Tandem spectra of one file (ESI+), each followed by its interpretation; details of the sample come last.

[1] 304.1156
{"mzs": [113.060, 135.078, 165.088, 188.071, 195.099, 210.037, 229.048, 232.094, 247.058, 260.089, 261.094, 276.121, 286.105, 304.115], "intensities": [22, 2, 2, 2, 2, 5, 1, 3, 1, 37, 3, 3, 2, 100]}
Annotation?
C14H19NNaO5+; most likely C14H19NO5 as [M+Na]+. No structure assigned. It comes off at 3.2 min.
Peak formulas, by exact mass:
  304.115: C14H19NNaO5+ (precursor)
  286.105: C14H17NNaO4+
  276.121: C13H19NNaO4+
  260.089: C12H15NNaO4+
  247.058: C11H12NaO5+
  232.094: C11H15NNaO3+
  210.037: C7H9NNaO5+
  195.099: C9H16NaO3+
  188.071: C11H10NO2+
  165.088: C8H14NaO2+
  135.078: C7H12NaO+
  113.060: C6H9O2+

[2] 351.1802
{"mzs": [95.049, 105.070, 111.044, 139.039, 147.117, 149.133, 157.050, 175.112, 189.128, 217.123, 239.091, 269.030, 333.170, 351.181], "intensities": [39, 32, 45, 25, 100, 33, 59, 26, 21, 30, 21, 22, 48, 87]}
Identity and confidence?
Best formula C19H26O6 as [M+H]+; not identified further. It comes off at 3.2 min.
Peak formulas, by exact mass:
  351.181: C19H27O6+ (precursor)
  333.170: C19H25O5+
  239.091: C12H15O5+
  217.123: C14H17O2+
  189.128: C13H17O+
  175.112: C12H15O+
  157.050: C7H9O4+
  149.133: C11H17+
  147.117: C11H15+
  139.039: C7H7O3+
  111.044: C6H7O2+
  105.070: C8H9+
  95.049: C6H7O+

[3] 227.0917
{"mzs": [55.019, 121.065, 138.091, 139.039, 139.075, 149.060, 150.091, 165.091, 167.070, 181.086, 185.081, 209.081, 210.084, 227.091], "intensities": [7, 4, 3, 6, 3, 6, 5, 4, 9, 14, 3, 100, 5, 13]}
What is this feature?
C11H15O5+; most likely C11H14O5 as [M+H]+. No structure assigned. Class: Pyrans. It comes off at 3.2 min.
Peak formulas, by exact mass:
  227.091: C11H15O5+ (precursor)
  209.081: C11H13O4+
  181.086: C10H13O3+
  167.070: C9H11O3+
  165.091: C10H13O2+
  149.060: C9H9O2+
  139.039: C7H7O3+
  55.019: C3H3O+

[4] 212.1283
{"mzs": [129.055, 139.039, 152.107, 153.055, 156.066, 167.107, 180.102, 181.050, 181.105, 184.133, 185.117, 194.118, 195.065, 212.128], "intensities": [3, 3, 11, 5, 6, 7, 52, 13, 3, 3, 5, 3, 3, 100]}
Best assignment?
The ion is C11H18NO3+. It comes off at 3.2 min.
Peak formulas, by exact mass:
  212.128: C11H18NO3+ (precursor)
  194.118: C11H16NO2+
  185.117: C10H17O3+
  184.133: C10H18NO2+
  180.102: C10H14NO2+
  167.107: C10H15O2+
  156.066: C7H10NO3+
  153.055: C8H9O3+
  152.107: C9H14NO+
  139.039: C7H7O3+
  129.055: C6H9O3+

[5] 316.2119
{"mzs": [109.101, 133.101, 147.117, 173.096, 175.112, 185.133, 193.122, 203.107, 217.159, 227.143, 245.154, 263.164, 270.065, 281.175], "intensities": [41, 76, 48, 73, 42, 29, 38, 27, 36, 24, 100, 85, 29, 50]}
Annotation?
C16H30NO5+; most likely C16H26O5 as [M+NH4]+. No structure assigned. It comes off at 3.2 min.
Peak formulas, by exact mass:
  281.175: C16H25O4+
  263.164: C16H23O3+
  245.154: C16H21O2+
  227.143: C16H19O+
  217.159: C15H21O+
  203.107: C13H15O2+
  185.133: C14H17+
  173.096: C12H13O+
  147.117: C11H15+
  133.101: C10H13+
  109.101: C8H13+

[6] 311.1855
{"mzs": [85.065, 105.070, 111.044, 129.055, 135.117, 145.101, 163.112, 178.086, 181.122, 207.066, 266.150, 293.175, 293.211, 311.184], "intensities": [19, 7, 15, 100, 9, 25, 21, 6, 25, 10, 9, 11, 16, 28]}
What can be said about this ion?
The ion is C17H27O5+. It comes off at 3.2 min.
Peak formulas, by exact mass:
  311.184: C17H27O5+ (precursor)
  293.175: C17H25O4+
  181.122: C11H17O2+
  163.112: C11H15O+
  145.101: C11H13+
  135.117: C10H15+
  129.055: C6H9O3+
  111.044: C6H7O2+
  105.070: C8H9+
  85.065: C5H9O+

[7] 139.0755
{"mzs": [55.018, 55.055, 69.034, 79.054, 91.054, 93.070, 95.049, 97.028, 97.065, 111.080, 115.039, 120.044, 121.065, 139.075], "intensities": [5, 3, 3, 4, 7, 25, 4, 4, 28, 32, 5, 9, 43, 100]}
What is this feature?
The ion is C8H11O2+. It comes off at 3.2 min.
Peak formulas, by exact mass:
  139.075: C8H11O2+ (precursor)
  121.065: C8H9O+
  111.080: C7H11O+
  97.065: C6H9O+
  97.028: C5H5O2+
  95.049: C6H7O+
  93.070: C7H9+
  91.054: C7H7+
  79.054: C6H7+
  69.034: C4H5O+
  55.055: C4H7+
  55.018: C3H3O+

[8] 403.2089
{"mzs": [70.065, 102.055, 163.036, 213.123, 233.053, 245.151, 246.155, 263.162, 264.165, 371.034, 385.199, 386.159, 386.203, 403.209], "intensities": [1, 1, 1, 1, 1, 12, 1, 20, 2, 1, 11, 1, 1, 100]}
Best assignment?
C21H32NaO6+; most likely C21H32O6 as [M+Na]+. No structure assigned. It comes off at 3.2 min.
Peak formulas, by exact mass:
  403.209: C21H32NaO6+ (precursor)
  385.199: C21H30NaO5+
  263.162: C14H24NaO3+
  245.151: C14H22NaO2+
  163.036: C7H8NaO3+

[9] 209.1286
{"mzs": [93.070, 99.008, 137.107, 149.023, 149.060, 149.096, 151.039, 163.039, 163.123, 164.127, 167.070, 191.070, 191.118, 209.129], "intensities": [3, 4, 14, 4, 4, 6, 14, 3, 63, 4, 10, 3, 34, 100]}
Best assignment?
The ion is C11H17N2O2+. It comes off at 3.2 min.
Peak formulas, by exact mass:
  209.129: C11H17N2O2+ (precursor)
  191.118: C11H15N2O+
  163.123: C10H15N2+
  149.096: C10H13O+
  149.060: C9H9O2+
  137.107: C8H13N2+
  93.070: C7H9+

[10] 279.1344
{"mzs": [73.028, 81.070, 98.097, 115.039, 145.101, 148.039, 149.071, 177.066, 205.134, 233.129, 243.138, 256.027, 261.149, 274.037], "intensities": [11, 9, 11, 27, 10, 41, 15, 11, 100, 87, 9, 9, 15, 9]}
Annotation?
Best ion formula, uncertain: C14H19N2O4+. It comes off at 3.2 min.
Peak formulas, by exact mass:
  233.129: C13H17N2O2+
  205.134: C12H17N2O+
  177.066: C9H9N2O2+
  149.071: C8H9N2O+
  148.039: C8H6NO2+
  145.101: C11H13+
  115.039: C5H7O3+
  98.097: C6H12N+
  81.070: C6H9+
  73.028: C3H5O2+

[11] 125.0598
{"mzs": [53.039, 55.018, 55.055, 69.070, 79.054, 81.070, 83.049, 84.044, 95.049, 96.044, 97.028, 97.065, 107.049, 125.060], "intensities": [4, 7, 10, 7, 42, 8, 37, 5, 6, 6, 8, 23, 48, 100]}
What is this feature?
The ion is C7H9O2+. It comes off at 3.2 min.
Peak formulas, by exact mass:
  125.060: C7H9O2+ (precursor)
  107.049: C7H7O+
  97.065: C6H9O+
  97.028: C5H5O2+
  95.049: C6H7O+
  83.049: C5H7O+
  81.070: C6H9+
  79.054: C6H7+
  69.070: C5H9+
  55.055: C4H7+
  55.018: C3H3O+
  53.039: C4H5+

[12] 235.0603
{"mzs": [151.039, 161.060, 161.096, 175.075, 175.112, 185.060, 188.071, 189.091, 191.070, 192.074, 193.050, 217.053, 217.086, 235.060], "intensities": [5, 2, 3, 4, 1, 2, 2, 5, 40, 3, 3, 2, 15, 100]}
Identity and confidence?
C12H11O5+; most likely C12H10O5 as [M+H]+. No structure assigned. It comes off at 3.2 min.
Chance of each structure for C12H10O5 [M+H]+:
  COc1ccc2c(CC(=O)O)cc(=O)oc2c1 0.24
  Cc1cc(O)cc2oc(CC(=O)O)cc(=O)c12 (in silico) 0.04
  2-(7-hydroxy-8-methyl-2-oxochromen-4-yl)acetic acid, Cc1c(O)ccc2c(CC(=O)O)cc(=O)oc12 0.03
  other 0.69
Peak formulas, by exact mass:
  235.060: C12H11O5+ (precursor)
  193.050: C10H9O4+
  191.070: C11H11O3+
  161.060: C10H9O2+
  151.039: C8H7O3+

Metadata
Organism: Alternaria
Acquired on: Q Exactive
Material: fungal culture extract
Extract: ethyl acetate
Method: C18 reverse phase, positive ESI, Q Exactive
Time: 3 weeks
Data set: Chemical and Genetic Fungal Diversity
